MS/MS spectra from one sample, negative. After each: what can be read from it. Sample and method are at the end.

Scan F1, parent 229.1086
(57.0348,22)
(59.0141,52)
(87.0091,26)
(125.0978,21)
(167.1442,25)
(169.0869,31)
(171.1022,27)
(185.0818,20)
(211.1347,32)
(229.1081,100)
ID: Ion formula C11H17O5-; adduct and structure open. Estimated probability 0.98. Eluted at 666 s. Collision energy 28.
Fragment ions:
- 57.0348: C3H5O- loss of C8H12O4
- 59.0141: C2H3O2- loss of C9H14O3
- 87.0091: C3H3O3- loss of C8H14O2
- 125.0978: C8H13O- loss of C3H4O4
- 169.0869: C9H13O3- loss of C2H4O2
- 171.1022: C9H15O3- loss of C2H2O2
- 185.0818: C9H13O4- loss of C2H4O
- 229.1081: C11H17O5- precursor

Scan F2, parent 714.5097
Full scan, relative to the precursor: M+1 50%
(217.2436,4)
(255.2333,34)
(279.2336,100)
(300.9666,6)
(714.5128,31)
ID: Likely formula C39H74NO8P ([M-H]-, ion C39H73NO8P-). Likely class: Glycerophospholipids. Estimated probability 0.96. Eluted at 668 s. Collision energy 28.
Fragment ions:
- 255.2333: C16H31O2-
- 279.2336: C18H31O2-
- 714.5128: C39H73NO8P- precursor

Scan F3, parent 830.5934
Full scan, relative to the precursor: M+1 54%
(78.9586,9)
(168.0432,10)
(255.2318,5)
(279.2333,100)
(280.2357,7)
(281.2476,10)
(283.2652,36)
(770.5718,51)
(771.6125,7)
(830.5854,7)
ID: Head-group and chain ions give phosphatidylcholine: PC 18:0_18:2, C44H84NO8P, [M+HCOO]-. Eluted at 668 s. Collision energy 28.
Fragment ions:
- 78.9586: O3P-
- 168.0432: C4H11NO4P-
- 279.2333: C18H31O2-
- 283.2652: C18H35O2-
- 770.5718: C43H81NO8P- loss of C2H4O2
- 830.5854: C45H85NO10P- precursor

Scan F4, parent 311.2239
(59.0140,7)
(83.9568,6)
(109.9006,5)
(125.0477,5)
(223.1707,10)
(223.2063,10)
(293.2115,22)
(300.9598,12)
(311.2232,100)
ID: Ion formula C18H31O4-; adduct and structure open. Estimated probability 0.96. Eluted at 669 s. Collision energy 28.
Fragment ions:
- 59.0140: C2H3O2-
- 223.1707: C14H23O2- loss of C4H8O2
- 223.2063: C15H27O- loss of C3H4O3
- 293.2115: C18H29O3- loss of H2O
- 311.2232: C18H31O4- precursor

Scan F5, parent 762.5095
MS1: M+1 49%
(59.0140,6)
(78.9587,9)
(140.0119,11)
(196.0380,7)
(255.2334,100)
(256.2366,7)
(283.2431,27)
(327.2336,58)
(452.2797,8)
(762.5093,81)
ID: Head-group and chain ions give phosphatidylethanolamine: PE 16:0_22:6, C43H74NO8P, [M-H]-. Eluted at 669 s. Collision energy 28.
Fragment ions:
- 59.0140: C2H3O2-
- 78.9587: O3P-
- 140.0119: C2H7NO4P-
- 196.0380: C5H11NO5P-
- 255.2334: C16H31O2-
- 283.2431: C21H31-
- 327.2336: C22H31O2-
- 762.5093: C43H73NO8P- precursor

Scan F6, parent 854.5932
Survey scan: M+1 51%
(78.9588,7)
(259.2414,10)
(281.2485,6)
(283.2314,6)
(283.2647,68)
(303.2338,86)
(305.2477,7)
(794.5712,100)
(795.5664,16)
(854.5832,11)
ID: Level 3: PC 18:0_20:4 | C46H84NO8P | [M+HCOO]-. Eluted at 669 s. Collision energy 28.
Fragment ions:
- 78.9588: O3P-
- 281.2485: C18H33O2-
- 283.2647: C18H35O2-
- 303.2338: C20H31O2-
- 794.5712: C45H81NO8P- loss of C2H4O2
- 854.5832: C47H85NO10P- precursor

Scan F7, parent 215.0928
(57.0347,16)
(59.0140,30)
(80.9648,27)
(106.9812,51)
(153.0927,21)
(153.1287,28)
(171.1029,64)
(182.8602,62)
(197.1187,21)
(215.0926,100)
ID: Ion formula C10H15O5-; adduct and structure open. Estimated probability 1.00. Eluted at 670 s. Collision energy 28.
Fragment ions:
- 57.0347: C3H5O- loss of C7H10O4
- 59.0140: C2H3O2- loss of C8H12O3
- 153.0927: C9H13O2- loss of CH2O3
- 171.1029: C9H15O3- loss of CO2
- 215.0926: C10H15O5- precursor

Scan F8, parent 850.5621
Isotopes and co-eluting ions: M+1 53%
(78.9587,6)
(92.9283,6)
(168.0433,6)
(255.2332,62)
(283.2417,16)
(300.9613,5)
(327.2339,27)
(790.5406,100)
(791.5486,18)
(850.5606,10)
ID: Level 3: PC 16:0_22:6 | C46H80NO8P | [M+HCOO]-. Eluted at 670 s. Collision energy 28.
Fragment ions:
- 78.9587: O3P-
- 168.0433: C4H11NO4P-
- 255.2332: C16H31O2-
- 327.2339: C22H31O2-
- 790.5406: C45H77NO8P- loss of C2H4O2
- 791.5486: C45H78NO8P-•
- 850.5606: C47H81NO10P- precursor

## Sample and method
Organism or sample type: Mus musculus
MS platform: Thermo Q Exactive HF hybrid Orbitrap
Material: liver
Medium: standard chow diet
Title: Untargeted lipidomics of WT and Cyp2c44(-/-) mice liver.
